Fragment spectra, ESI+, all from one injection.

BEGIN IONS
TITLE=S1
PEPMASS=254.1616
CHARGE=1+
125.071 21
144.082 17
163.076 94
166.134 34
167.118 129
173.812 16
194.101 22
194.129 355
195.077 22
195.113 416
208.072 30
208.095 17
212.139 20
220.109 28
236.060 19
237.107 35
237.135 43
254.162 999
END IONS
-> Composition C11H20N5O2+; not identified further. Estimated probability 0.98. Elutes at 0.7 min.
Peaks:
- m/z 125.071 C6H9N2O+ loss of C5H11N3O
- m/z 166.134 C9H16N3+ loss of C2H4N2O2
- m/z 167.118 C9H15N2O+ loss of C2H5N3O
- m/z 194.129 C10H16N3O+ loss of CH4N2O
- m/z 195.113 C10H15N2O2+ loss of CH5N3
- m/z 237.135 C11H17N4O2+ loss of NH3
- m/z 254.162 C11H20N5O2+ (precursor)

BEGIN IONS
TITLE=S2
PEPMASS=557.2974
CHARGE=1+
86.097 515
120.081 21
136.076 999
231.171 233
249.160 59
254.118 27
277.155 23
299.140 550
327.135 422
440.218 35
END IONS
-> Likely formula C29H40N4O7 ([M+H]+, ion C29H41N4O7+). Class: Polypeptides. Estimated probability 1.00. Elutes at 2.3 min.
Peaks:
- m/z 86.097 C5H12N+
- m/z 136.076 C8H10NO+
- m/z 231.171 C11H23N2O3+
- m/z 249.160 C14H21N2O2+
- m/z 299.140 C17H19N2O3+
- m/z 327.135 C18H19N2O4+
Structure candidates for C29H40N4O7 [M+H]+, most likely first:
- CC(C)CC(NC(=O)C(Cc1ccc(O)cc1)NC(=O)C(N)Cc1ccc(O)cc1)C(=O)NC(C(=O)O)C(C)C (in silico) (0.17)
- CCC(C)C(NC(=O)C(Cc1ccc(O)cc1)NC(=O)C(N)Cc1ccc(O)cc1)C(=O)NC(C(=O)O)C(C)C (in silico) (0.05)
- none of these (0.78)

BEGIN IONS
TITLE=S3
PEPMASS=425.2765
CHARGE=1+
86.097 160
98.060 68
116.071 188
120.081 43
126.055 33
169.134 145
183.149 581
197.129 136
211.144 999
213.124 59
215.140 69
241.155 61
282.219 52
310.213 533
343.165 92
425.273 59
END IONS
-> Likely formula C21H36N4O5 ([M+H]+, ion C21H37N4O5+). Estimated probability 0.98. Elutes at 2.3 min.
Peaks:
- m/z 86.097 C5H12N+
- m/z 98.060 C5H8NO+
- m/z 116.071 C5H10NO2+
- m/z 120.081 C8H10N+
- m/z 169.134 C9H17N2O+
- m/z 183.149 C10H19N2O+
- m/z 197.129 C10H17N2O2+
- m/z 211.144 C11H19N2O2+
- m/z 213.124 C10H17N2O3+
- m/z 215.140 C10H19N2O3+
- m/z 241.155 C12H21N2O3+ loss of C9H16N2O2
- m/z 282.219 C15H28N3O2+ loss of C6H9NO3
- m/z 310.213 C16H28N3O3+ loss of C5H9NO2
- m/z 425.273 C21H37N4O5+ (precursor)
Structure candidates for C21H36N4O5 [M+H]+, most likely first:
- CC(C)CC(N)C(=O)N1CCCC1C(=O)NC(C(=O)N1CCCC1C(=O)O)C(C)C (in silico) (0.07)
- CCC(C)C(N)C(=O)N1CCCC1C(=O)NC(C(=O)N1CCCC1C(=O)O)C(C)C (in silico) (0.05)
- none of these (0.88)

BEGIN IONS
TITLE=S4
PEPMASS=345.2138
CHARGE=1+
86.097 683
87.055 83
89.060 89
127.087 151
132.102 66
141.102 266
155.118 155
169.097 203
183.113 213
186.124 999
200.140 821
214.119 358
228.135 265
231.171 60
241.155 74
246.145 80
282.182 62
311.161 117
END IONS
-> Likely formula C15H28N4O5 ([M+H]+, ion C15H29N4O5+). Estimated probability 0.98. Elutes at 2.1 min.
Peaks:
- m/z 86.097 C5H12N+
- m/z 87.055 C3H7N2O+
- m/z 89.060 C4H9O2+
- m/z 127.087 C6H11N2O+
- m/z 132.102 C6H14NO2+
- m/z 141.102 C7H13N2O+
- m/z 155.118 C8H15N2O+ loss of C7H14N2O4
- m/z 169.097 C8H13N2O2+ loss of C7H16N2O3
- m/z 183.113 C9H15N2O2+ loss of C6H14N2O3
- m/z 186.124 C8H16N3O2+ loss of C7H13NO3
- m/z 200.140 C9H18N3O2+ loss of C6H11NO3
- m/z 214.119 C9H16N3O3+ loss of C6H13NO2
- m/z 228.135 C10H18N3O3+ loss of C5H11NO2
- m/z 231.171 C11H23N2O3+ loss of C4H6N2O2
- m/z 241.155 C12H21N2O3+ loss of C3H8N2O2
- m/z 246.145 C10H20N3O4+ loss of C5H9NO
- m/z 282.182 C14H24N3O3+ loss of CH5NO2

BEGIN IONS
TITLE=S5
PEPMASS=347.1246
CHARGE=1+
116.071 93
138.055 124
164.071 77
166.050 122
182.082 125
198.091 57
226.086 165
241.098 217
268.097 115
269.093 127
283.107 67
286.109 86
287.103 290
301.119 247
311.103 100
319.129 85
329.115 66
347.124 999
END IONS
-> Likely formula C17H18N2O6 ([M+H]+, ion C17H19N2O6+). Estimated probability 0.81. Elutes at 2.2 min.
Peaks:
- m/z 116.071 C5H10NO2+
- m/z 138.055 C7H8NO2+
- m/z 164.071 C9H10NO2+ loss of C8H9NO4
- m/z 166.050 C8H8NO3+ loss of C9H11NO3
- m/z 182.082 C9H12NO3+ loss of C8H7NO3
- m/z 198.091 C13H12NO+ loss of C4H7NO5
- m/z 226.086 C14H12NO2+ loss of C3H7NO4
- m/z 241.098 C14H13N2O2+ loss of C3H6O4
- m/z 268.097 C16H14NO3+ loss of CH5NO3
- m/z 269.093 C15H13N2O3+ loss of C2H6O3
- m/z 283.107 C16H15N2O3+ loss of CH2O2 + H2O
- m/z 286.109 C16H16NO4+ loss of CH3NO2
- m/z 287.103 C15H15N2O4+ loss of C2H4O2
- m/z 301.119 C16H17N2O4+ loss of CH2O2
- m/z 311.103 C17H15N2O4+ loss of 2 H2O
- m/z 319.129 C16H19N2O5+ loss of CO
- m/z 329.115 C17H17N2O5+ loss of H2O
- m/z 347.124 C17H19N2O6+ (precursor)

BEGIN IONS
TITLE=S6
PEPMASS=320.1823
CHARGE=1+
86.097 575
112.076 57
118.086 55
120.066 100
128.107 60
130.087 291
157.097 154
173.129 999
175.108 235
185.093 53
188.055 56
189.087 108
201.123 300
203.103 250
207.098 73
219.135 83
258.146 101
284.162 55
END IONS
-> Likely formula C13H25N3O6 ([M+H]+, ion C13H26N3O6+). Estimated probability 0.97. Elutes at 0.8 min.
Peaks:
- m/z 86.097 C5H12N+
- m/z 112.076 C6H10NO+
- m/z 118.086 C5H12NO2+
- m/z 120.066 C4H10NO3+
- m/z 128.107 C7H14NO+ loss of C6H12N2O5
- m/z 130.087 C6H12NO2+ loss of C7H14N2O4
- m/z 157.097 C7H13N2O2+ loss of C6H13NO4
- m/z 173.129 C8H17N2O2+ loss of C5H9NO4
- m/z 175.108 C7H15N2O3+ loss of C6H11NO3
- m/z 185.093 C8H13N2O3+ loss of C5H13NO3
- m/z 188.055 C7H10NO5+ loss of C6H16N2O
- m/z 189.087 C7H13N2O4+ loss of C6H13NO2
- m/z 201.123 C9H17N2O3+ loss of C4H9NO3
- m/z 203.103 C8H15N2O4+ loss of C5H11NO2
- m/z 207.098 C7H15N2O5+ loss of C6H11NO
- m/z 219.135 C9H19N2O4+ loss of C4H7NO2
- m/z 284.162 C13H22N3O4+ loss of 2 H2O

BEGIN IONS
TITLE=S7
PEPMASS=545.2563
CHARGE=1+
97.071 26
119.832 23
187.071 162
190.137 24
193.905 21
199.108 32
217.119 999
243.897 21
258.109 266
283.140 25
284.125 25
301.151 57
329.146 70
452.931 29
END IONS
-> No confident match or formula. Elutes at 0.7 min.

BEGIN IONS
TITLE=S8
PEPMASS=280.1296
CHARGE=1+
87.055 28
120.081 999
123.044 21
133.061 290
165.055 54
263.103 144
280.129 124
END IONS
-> Composition C13H18N3O4+; not identified further. Class: Carboxylic acids and derivatives. Estimated probability 1.00. Elutes at 0.7 min.
Peaks:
- m/z 120.081 C8H10N+ loss of C5H8N2O4
- m/z 133.061 C4H9N2O3+ loss of C9H9NO
- m/z 165.055 C9H9O3+ loss of C4H9N3O
- m/z 263.103 C13H15N2O4+ loss of NH3
- m/z 280.129 C13H18N3O4+ (precursor)

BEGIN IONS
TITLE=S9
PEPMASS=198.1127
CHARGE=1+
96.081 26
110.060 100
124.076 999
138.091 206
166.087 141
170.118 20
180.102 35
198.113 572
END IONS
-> Likely formula C10H15NO3 ([M+H]+, ion C10H16NO3+). Estimated probability 0.73. Elutes at 2.5 min.
Peaks:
- m/z 110.060 C6H8NO+ loss of C4H8O2
- m/z 124.076 C7H10NO+ loss of C3H6O2
- m/z 138.091 C8H12NO+ loss of C2H4O2
- m/z 166.087 C9H12NO2+ loss of CH4O
- m/z 198.113 C10H16NO3+ (precursor)

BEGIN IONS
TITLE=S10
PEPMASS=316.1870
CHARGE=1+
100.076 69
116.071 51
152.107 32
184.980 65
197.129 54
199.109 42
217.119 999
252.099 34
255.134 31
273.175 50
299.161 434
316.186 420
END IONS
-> Likely formula C14H25N3O5 ([M+H]+, ion C14H26N3O5+). Estimated probability 0.98. Elutes at 0.6 min.
Peaks:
- m/z 100.076 C5H10NO+
- m/z 116.071 C5H10NO2+
- m/z 197.129 C10H17N2O2+ loss of C4H9NO3
- m/z 217.119 C9H17N2O4+ loss of C5H9NO
- m/z 299.161 C14H23N2O5+ loss of NH3
- m/z 316.186 C14H26N3O5+ (precursor)

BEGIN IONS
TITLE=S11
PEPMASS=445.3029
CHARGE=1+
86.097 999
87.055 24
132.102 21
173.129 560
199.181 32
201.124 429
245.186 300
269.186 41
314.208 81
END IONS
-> Likely formula C21H40N4O6 ([M+H]+, ion C21H41N4O6+). Estimated probability 0.99. Elutes at 2.4 min.
Peaks:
- m/z 86.097 C5H12N+
- m/z 173.129 C8H17N2O2+
- m/z 201.124 C9H17N2O3+
- m/z 245.186 C12H25N2O3+
- m/z 269.186 C14H25N2O3+ loss of C7H16N2O3
- m/z 314.208 C15H28N3O4+ loss of C6H13NO2

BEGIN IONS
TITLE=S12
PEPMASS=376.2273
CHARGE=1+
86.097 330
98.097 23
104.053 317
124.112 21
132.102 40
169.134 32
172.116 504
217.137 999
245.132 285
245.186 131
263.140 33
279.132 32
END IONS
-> Likely formula C17H33N3O4S ([M+H]+, ion C17H34N3O4S+). Estimated probability 0.99. Elutes at 2.3 min.
Peaks:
- m/z 86.097 C5H12N+
- m/z 104.053 C4H10NS+
- m/z 132.102 C6H14NO2+
- m/z 172.116 C9H18NS+
- m/z 217.137 C10H21N2OS+ loss of C7H13NO3
- m/z 245.132 C11H21N2O2S+ loss of C6H13NO2
- m/z 245.186 C12H25N2O3+ loss of C5H9NOS

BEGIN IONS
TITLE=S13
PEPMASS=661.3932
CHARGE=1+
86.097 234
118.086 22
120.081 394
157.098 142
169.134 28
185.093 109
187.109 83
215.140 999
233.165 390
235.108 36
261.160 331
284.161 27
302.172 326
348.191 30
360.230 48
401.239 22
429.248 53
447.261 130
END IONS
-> Likely formula C33H52N6O8 ([M+H]+, ion C33H53N6O8+). Estimated probability 0.97. Elutes at 2.4 min.
Peaks:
- m/z 86.097 C5H12N+
- m/z 120.081 C8H10N+
- m/z 157.098 C7H13N2O2+
- m/z 185.093 C8H13N2O3+
- m/z 187.109 C8H15N2O3+
- m/z 215.140 C10H19N2O3+
- m/z 233.165 C14H21N2O+
- m/z 261.160 C15H21N2O2+
- m/z 302.172 C13H24N3O5+
- m/z 360.230 C20H30N3O3+
- m/z 429.248 C22H37O8+
- m/z 447.261 C23H35N4O5+
Structure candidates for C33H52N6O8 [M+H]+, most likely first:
- CC(C)CC(NC(=O)C(N)Cc1ccccc1)C(=O)NC(C(=O)NC(CO)C(=O)N1CCCC1C(=O)NC(C(=O)O)C(C)C)C(C)C (in silico) (0.09)
- CCC(C)C(NC(=O)C(N)Cc1ccccc1)C(=O)NC(C(=O)NC(CO)C(=O)N1CCCC1C(=O)NC(C(=O)O)C(C)C)C(C)C (in silico) (0.05)
- none of these (0.86)

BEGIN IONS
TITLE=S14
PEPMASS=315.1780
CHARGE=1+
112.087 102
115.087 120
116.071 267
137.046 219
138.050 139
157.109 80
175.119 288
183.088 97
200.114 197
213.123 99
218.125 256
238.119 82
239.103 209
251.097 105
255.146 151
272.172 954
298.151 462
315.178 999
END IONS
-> Likely formula C12H22N6O4 ([M+H]+, ion C12H23N6O4+). Estimated probability 0.99. Elutes at 0.7 min.
Peaks:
- m/z 112.087 C5H10N3+
- m/z 115.087 C5H11N2O+
- m/z 116.071 C5H10NO2+ loss of C7H13N5O2
- m/z 137.046 C5H5N4O+ loss of C7H18N2O3
- m/z 157.109 C6H13N4O+ loss of C6H10N2O3
- m/z 175.119 C6H15N4O2+ loss of C6H8N2O2
- m/z 183.088 C7H11N4O2+ loss of C5H12N2O2
- m/z 200.114 C7H14N5O2+ loss of C5H9NO2
- m/z 213.123 C10H17N2O3+ loss of C2H6N4O
- m/z 218.125 C7H16N5O3+ loss of C5H7NO
- m/z 238.119 C11H16N3O3+ loss of CH7N3O
- m/z 255.146 C11H19N4O3+ loss of CH4N2O
- m/z 272.172 C11H22N5O3+ loss of HNCO
- m/z 298.151 C12H20N5O4+ loss of NH3
- m/z 315.178 C12H23N6O4+ (precursor)

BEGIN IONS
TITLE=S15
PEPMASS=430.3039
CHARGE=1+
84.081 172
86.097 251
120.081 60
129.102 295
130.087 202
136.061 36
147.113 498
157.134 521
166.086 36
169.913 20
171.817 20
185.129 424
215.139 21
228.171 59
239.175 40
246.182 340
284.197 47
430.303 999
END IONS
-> Likely formula C20H39N5O5 ([M+H]+, ion C20H40N5O5+). Estimated probability 0.99. Elutes at 0.9 min.
Peaks:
- m/z 84.081 C5H10N+
- m/z 86.097 C5H12N+
- m/z 120.081 C8H10N+
- m/z 129.102 C6H13N2O+
- m/z 130.087 C6H12NO2+
- m/z 147.113 C6H15N2O2+
- m/z 157.134 C8H17N2O+
- m/z 166.086 C9H12NO2+
- m/z 185.129 C9H17N2O2+
- m/z 215.139 C10H19N2O3+
- m/z 228.171 C11H22N3O2+
- m/z 239.175 C13H23N2O2+ loss of C7H17N3O3
- m/z 246.182 C11H24N3O3+ loss of C9H16N2O2
- m/z 284.197 C14H26N3O3+ loss of C6H14N2O2
- m/z 430.303 C20H40N5O5+ (precursor)
Structure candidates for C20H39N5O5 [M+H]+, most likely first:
- CC(C)CC(NC(=O)C(C)N)C(=O)NC(C(=O)NC(CCCCN)C(=O)O)C(C)C (in silico) (0.08)
- CCC(C)C(NC(=O)C(C)N)C(=O)NC(C(=O)NC(CCCCN)C(=O)O)C(C)C (in silico) (0.05)
- none of these (0.87)

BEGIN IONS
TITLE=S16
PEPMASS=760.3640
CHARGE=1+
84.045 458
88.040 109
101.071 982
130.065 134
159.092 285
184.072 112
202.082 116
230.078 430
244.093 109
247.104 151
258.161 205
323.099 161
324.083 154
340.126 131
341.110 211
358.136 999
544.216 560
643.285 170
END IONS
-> Likely formula C34H49N9O11 ([M+H]+, ion C34H50N9O11+). Class: Polypeptides. Estimated probability 0.95. Elutes at 2.3 min.
Peaks:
- m/z 84.045 C4H6NO+
- m/z 88.040 C3H6NO2+
- m/z 101.071 C4H9N2O+
- m/z 130.065 C9H8N+
- m/z 159.092 C10H11N2+
- m/z 184.072 C7H10N3O3+
- m/z 202.082 C7H12N3O4+
- m/z 230.078 C8H12N3O5+
- m/z 244.093 C9H14N3O5+
- m/z 247.104 C8H15N4O5+
- m/z 258.161 C15H20N3O+
- m/z 324.083 C13H14N3O7+
- m/z 544.216 C24H30N7O8+
Structure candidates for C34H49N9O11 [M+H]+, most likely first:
- CC(C)C(NC(=O)C(NC(=O)C(Cc1c[nH]c2ccccc12)NC(=O)C(CCC(N)=O)NC(=O)C(CC(=O)O)NC(=O)C(N)CC(N)=O)C(C)C)C(=O)O (in silico) (0.20)
- none of these (0.80)

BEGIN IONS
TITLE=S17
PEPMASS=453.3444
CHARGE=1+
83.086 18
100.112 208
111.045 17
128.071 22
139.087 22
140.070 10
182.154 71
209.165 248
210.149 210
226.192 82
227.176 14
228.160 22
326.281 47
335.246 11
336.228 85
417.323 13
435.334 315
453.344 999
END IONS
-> Composition C24H45N4O4+; not identified further. Estimated probability 1.00. Elutes at 2.4 min.
Peaks:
- m/z 83.086 C6H11+
- m/z 100.112 C6H14N+
- m/z 111.045 C6H7O2+
- m/z 128.071 C6H10NO2+
- m/z 139.087 C7H11N2O+
- m/z 182.154 C11H20NO+
- m/z 209.165 C12H21N2O+
- m/z 210.149 C12H20NO2+
- m/z 226.192 C12H24N3O+
- m/z 227.176 C12H23N2O2+
- m/z 228.160 C12H22NO3+
- m/z 326.281 C18H36N3O2+ loss of C6H9NO2
- m/z 336.228 C18H30N3O3+ loss of C6H15NO
- m/z 435.334 C24H43N4O3+ loss of H2O
- m/z 453.344 C24H45N4O4+ (precursor)

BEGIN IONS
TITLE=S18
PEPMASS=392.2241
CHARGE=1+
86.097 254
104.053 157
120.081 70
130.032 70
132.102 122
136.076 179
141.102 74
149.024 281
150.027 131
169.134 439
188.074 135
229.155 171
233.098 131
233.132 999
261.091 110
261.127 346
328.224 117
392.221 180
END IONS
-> Likely formula C17H33N3O5S ([M+H]+, ion C17H34N3O5S+). Estimated probability 0.96. Elutes at 2.2 min.
Peaks:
- m/z 86.097 C5H12N+
- m/z 104.053 C4H10NS+
- m/z 120.081 C8H10N+
- m/z 130.032 C5H8NOS+
- m/z 132.102 C6H14NO2+
- m/z 136.076 C8H10NO+
- m/z 141.102 C7H13N2O+
- m/z 149.024 C8H5O3+
- m/z 169.134 C9H17N2O+
- m/z 188.074 C8H14NO2S+
- m/z 229.155 C11H21N2O3+ loss of C6H13NO2S
- m/z 233.132 C10H21N2O2S+ loss of C7H13NO3
- m/z 261.091 C10H17N2O4S+ loss of C7H17NO
- m/z 261.127 C11H21N2O3S+ loss of C6H13NO2
- m/z 328.224 C16H30N3O4+ loss of CH4OS
- m/z 392.221 C17H34N3O5S+ (precursor)

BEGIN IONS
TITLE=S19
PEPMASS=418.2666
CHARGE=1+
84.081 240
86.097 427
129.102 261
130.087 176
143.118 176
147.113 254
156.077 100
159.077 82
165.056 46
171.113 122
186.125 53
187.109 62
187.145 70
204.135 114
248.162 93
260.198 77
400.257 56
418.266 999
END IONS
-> Likely formula C18H35N5O6 ([M+H]+, ion C18H36N5O6+). Estimated probability 0.94. Elutes at 0.6 min.
Peaks:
- m/z 84.081 C5H10N+
- m/z 86.097 C5H12N+
- m/z 129.102 C6H13N2O+
- m/z 130.087 C6H12NO2+
- m/z 143.118 C7H15N2O+
- m/z 147.113 C6H15N2O2+
- m/z 156.077 C6H10N3O2+
- m/z 159.077 C6H11N2O3+
- m/z 165.056 C9H9O3+
- m/z 171.113 C8H15N2O2+
- m/z 187.109 C8H15N2O3+
- m/z 187.145 C9H19N2O2+
- m/z 204.135 C8H18N3O3+
- m/z 260.198 C12H26N3O3+ loss of C6H10N2O3
- m/z 400.257 C18H34N5O5+ loss of H2O
- m/z 418.266 C18H36N5O6+ (precursor)

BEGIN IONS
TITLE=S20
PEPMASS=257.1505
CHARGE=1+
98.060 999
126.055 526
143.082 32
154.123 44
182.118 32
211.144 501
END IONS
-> Likely formula C12H20N2O4 ([M+H]+, ion C12H21N2O4+). Estimated probability 0.91. Elutes at 2.2 min.
Peaks:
- m/z 98.060 C5H8NO+ loss of C7H13NO3
- m/z 126.055 C6H8NO2+ loss of C6H13NO2
- m/z 154.123 C9H16NO+ loss of C3H5NO3
- m/z 211.144 C11H19N2O2+ loss of CH2O2
Structure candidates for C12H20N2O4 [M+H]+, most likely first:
- CCC(C)C(NC(=O)CN1CCCC1=O)C(=O)O (0.16)
- CCC(C)C(NC(=O)C1CCCN1C=O)C(=O)O (in silico) (0.12)
- none of these (0.72)

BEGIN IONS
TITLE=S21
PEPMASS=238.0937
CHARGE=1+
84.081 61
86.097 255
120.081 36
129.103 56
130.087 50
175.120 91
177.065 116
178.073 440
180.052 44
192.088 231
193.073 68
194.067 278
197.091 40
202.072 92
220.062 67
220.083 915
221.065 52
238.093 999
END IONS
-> Level 3: C9H11N5O3 | [M+H]+ | Biopterin or isomer | [nH]1c(N)nc(=O)c2nc(C(O)C(C)O)cnc12. Elutes at 0.6 min.
Peaks:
- m/z 177.065 C7H7N5O+•
- m/z 178.073 C7H8N5O+ loss of C2H4O2
- m/z 192.088 C8H10N5O+ loss of CH2O2
- m/z 194.067 C7H8N5O2+ loss of C2H4O
- m/z 202.072 C9H8N5O+ loss of 2 H2O
- m/z 220.083 C9H10N5O2+ loss of H2O
- m/z 238.093 C9H12N5O3+ (precursor)

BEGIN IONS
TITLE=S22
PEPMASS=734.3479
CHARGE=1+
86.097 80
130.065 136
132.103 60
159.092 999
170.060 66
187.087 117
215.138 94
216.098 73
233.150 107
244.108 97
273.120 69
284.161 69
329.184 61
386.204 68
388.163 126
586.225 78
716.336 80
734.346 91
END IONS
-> Likely formula C32H47N9O11 ([M+H]+, ion C32H48N9O11+). Estimated probability 0.98. Elutes at 2.2 min.
Peaks:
- m/z 86.097 C5H12N+
- m/z 130.065 C9H8N+
- m/z 132.103 C6H14NO2+
- m/z 159.092 C10H11N2+
- m/z 170.060 C11H8NO+
- m/z 187.087 C11H11N2O+
- m/z 216.098 C8H14N3O4+
- m/z 244.108 C13H14N3O2+
- m/z 273.120 C10H17N4O5+
- m/z 284.161 C13H22N3O4+
- m/z 586.225 C26H32N7O9+ loss of C6H16N2O2
- m/z 716.336 C32H46N9O10+ loss of H2O
- m/z 734.346 C32H48N9O11+ (precursor)

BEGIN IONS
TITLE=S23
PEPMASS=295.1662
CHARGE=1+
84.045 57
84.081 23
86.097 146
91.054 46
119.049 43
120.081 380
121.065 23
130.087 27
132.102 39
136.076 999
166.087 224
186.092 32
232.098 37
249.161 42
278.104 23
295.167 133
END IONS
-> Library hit: H-Tyr-Leu-OH; C15H22N2O4; [M+H]+; CC(C)CC(NC(=O)C(N)Cc1ccc(O)cc1)C(=O)O. No standard was run, so an isomer is possible. Elutes at 2.1 min.
Peaks:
- m/z 84.045 C4H6NO+
- m/z 84.081 C5H10N+
- m/z 86.097 C5H12N+
- m/z 91.054 C7H7+
- m/z 119.049 C8H7O+ loss of C7H16N2O3
- m/z 120.081 C8H10N+ loss of C7H13NO4
- m/z 121.065 C8H9O+ loss of C7H14N2O3
- m/z 130.087 C6H12NO2+ loss of C9H11NO2
- m/z 132.102 C6H14NO2+ loss of C9H9NO2
- m/z 136.076 C8H10NO+ loss of C7H13NO3
- m/z 166.087 C9H12NO2+ loss of C6H11NO2
- m/z 249.161 C14H21N2O2+ loss of CH2O2
- m/z 295.167 C15H23N2O4+ (precursor)

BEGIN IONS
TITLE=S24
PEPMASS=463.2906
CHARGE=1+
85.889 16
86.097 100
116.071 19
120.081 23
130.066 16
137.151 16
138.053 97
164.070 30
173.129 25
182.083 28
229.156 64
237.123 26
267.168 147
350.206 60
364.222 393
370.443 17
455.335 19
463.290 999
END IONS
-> Likely formula C22H40N4O5 ([M+Na]+, ion C22H40N4NaO5+). Another ion of the same compound would help confirm this. Estimated probability 0.92. Elutes at 2.3 min.
Peaks:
- m/z 86.097 C5H12N+
- m/z 116.071 C5H10NO2+
- m/z 120.081 C8H10N+
- m/z 130.066 C9H8N+
- m/z 138.053 C5H9NNaO2+
- m/z 164.070 C9H10NO2+
- m/z 173.129 C8H17N2O2+
- m/z 229.156 C11H21N2O3+
- m/z 267.168 C12H24N2NaO3+ loss of C10H16N2O2
- m/z 350.206 C16H29N3NaO4+ loss of C6H11NO
- m/z 364.222 C17H31N3NaO4+ loss of C5H9NO
- m/z 463.290 C22H40N4NaO5+ (precursor)

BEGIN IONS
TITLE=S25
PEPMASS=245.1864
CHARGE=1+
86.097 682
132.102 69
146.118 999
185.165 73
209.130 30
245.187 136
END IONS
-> Likely formula C12H24N2O3 ([M+H]+, ion C12H25N2O3+). Class: Carboxylic acids and derivatives. Estimated probability 0.99. Elutes at 2.2 min.
Peaks:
- m/z 86.097 C5H12N+ loss of C7H13NO3
- m/z 132.102 C6H14NO2+ loss of C6H11NO
- m/z 146.118 C7H16NO2+ loss of C5H9NO
- m/z 185.165 C10H21N2O+ loss of C2H4O2
- m/z 245.187 C12H25N2O3+ (precursor)
Structure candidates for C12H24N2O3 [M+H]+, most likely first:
- COC(=O)C(CC(C)C)NC(=O)C(N)C(C)C (0.12)
- none of these (0.88)

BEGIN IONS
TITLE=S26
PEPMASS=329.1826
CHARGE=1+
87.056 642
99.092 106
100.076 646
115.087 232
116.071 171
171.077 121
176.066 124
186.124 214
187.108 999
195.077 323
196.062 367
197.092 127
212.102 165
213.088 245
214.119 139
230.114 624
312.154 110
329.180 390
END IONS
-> Likely formula C14H24N4O5 ([M+H]+, ion C14H25N4O5+). Estimated probability 0.99. Elutes at 0.6 min.
Peaks:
- m/z 87.056 C3H7N2O+
- m/z 99.092 C5H11N2+
- m/z 100.076 C5H10NO+
- m/z 115.087 C5H11N2O+
- m/z 116.071 C5H10NO2+
- m/z 171.077 C7H11N2O3+ loss of C7H14N2O2
- m/z 176.066 C5H10N3O4+ loss of C9H15NO
- m/z 186.124 C8H16N3O2+ loss of C6H9NO3
- m/z 187.108 C8H15N2O3+ loss of C6H10N2O2
- m/z 195.077 C9H11N2O3+ loss of C5H14N2O2
- m/z 197.092 C9H13N2O3+ loss of C5H12N2O2
- m/z 212.102 C9H14N3O3+ loss of C5H11NO2
- m/z 213.088 C9H13N2O4+ loss of C5H12N2O
- m/z 214.119 C9H16N3O3+ loss of C5H9NO2
- m/z 230.114 C9H16N3O4+ loss of C5H9NO
- m/z 329.180 C14H25N4O5+ (precursor)
Structure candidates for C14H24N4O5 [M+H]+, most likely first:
- Val-Asn-Pro, CC(C)C(N)C(=O)NC(CC(N)=O)C(=O)N1CCCC1C(=O)O (0.15)
- NCCCCC(=O)NC(CC(N)=O)C(=O)N1CCCC1C(=O)O (in silico) (0.08)
- none of these (0.77)

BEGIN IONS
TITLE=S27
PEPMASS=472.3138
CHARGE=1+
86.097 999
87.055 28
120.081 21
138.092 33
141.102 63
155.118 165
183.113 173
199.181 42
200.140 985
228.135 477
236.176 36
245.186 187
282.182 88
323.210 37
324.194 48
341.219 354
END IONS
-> Likely formula C22H41N5O6 ([M+H]+, ion C22H42N5O6+). Estimated probability 0.98. Elutes at 2.4 min.
Peaks:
- m/z 86.097 C5H12N+
- m/z 141.102 C7H13N2O+
- m/z 155.118 C8H15N2O+
- m/z 183.113 C9H15N2O2+
- m/z 199.181 C11H23N2O+
- m/z 200.140 C9H18N3O2+
- m/z 228.135 C10H18N3O3+
- m/z 245.186 C12H25N2O3+
- m/z 282.182 C14H24N3O3+ loss of C8H18N2O3
- m/z 341.219 C16H29N4O4+ loss of C6H13NO2

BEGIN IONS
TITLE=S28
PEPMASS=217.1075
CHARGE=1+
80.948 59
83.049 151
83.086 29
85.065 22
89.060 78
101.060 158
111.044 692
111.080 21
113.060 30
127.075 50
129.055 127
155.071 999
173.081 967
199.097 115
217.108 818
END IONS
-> Composition C10H17O5+; not identified further. Estimated probability 0.99. Elutes at 2.5 min.
Peaks:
- m/z 83.049 C5H7O+ loss of C5H10O4
- m/z 89.060 C4H9O2+ loss of C6H8O3
- m/z 101.060 C5H9O2+ loss of C5H8O3
- m/z 111.044 C6H7O2+ loss of C4H10O3
- m/z 127.075 C7H11O2+ loss of C3H6O3
- m/z 129.055 C6H9O3+ loss of C4H8O2
- m/z 155.071 C8H11O3+ loss of C2H6O2
- m/z 173.081 C8H13O4+ loss of C2H4O
- m/z 199.097 C10H15O4+ loss of H2O
- m/z 217.108 C10H17O5+ (precursor)

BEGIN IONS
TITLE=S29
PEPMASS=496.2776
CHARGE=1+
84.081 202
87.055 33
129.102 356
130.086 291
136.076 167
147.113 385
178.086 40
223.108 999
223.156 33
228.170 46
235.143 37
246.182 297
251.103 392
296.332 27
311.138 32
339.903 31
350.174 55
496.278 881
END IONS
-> Likely formula C23H37N5O7 ([M+H]+, ion C23H38N5O7+). Class: Polypeptides. Estimated probability 1.00. Elutes at 0.7 min.
Peaks:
- m/z 84.081 C5H10N+
- m/z 129.102 C6H13N2O+
- m/z 130.086 C6H12NO2+
- m/z 136.076 C8H10NO+
- m/z 147.113 C6H15N2O2+
- m/z 223.108 C11H15N2O3+
- m/z 228.170 C11H22N3O2+
- m/z 246.182 C11H24N3O3+
- m/z 251.103 C12H15N2O4+
- m/z 496.278 C23H38N5O7+ (precursor)
Structure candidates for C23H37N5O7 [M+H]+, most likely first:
- CC(C)C(NC(=O)C(Cc1ccc(O)cc1)NC(=O)C(N)CO)C(=O)NC(CCCCN)C(=O)O (in silico) (0.21)
- none of these (0.79)

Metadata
Source: Mus musculus
MS platform: Q Exactive
Preparation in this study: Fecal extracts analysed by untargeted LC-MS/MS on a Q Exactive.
Study design: Fecal metabolomics of mice on normal chow or high-fat diet, given a bile salt hydrolase (BSH) treatment, an inactive BSH control, or a vehicle. The design tests how BSH activity and diet change the fecal metabolome.
Medium: high-fat diet
Material: feces
Treatment: BSH active (BSH+)
Data set: BSH diet mouse fecal QE
Tags: bile, bile salt hydrolase, diet, fecal
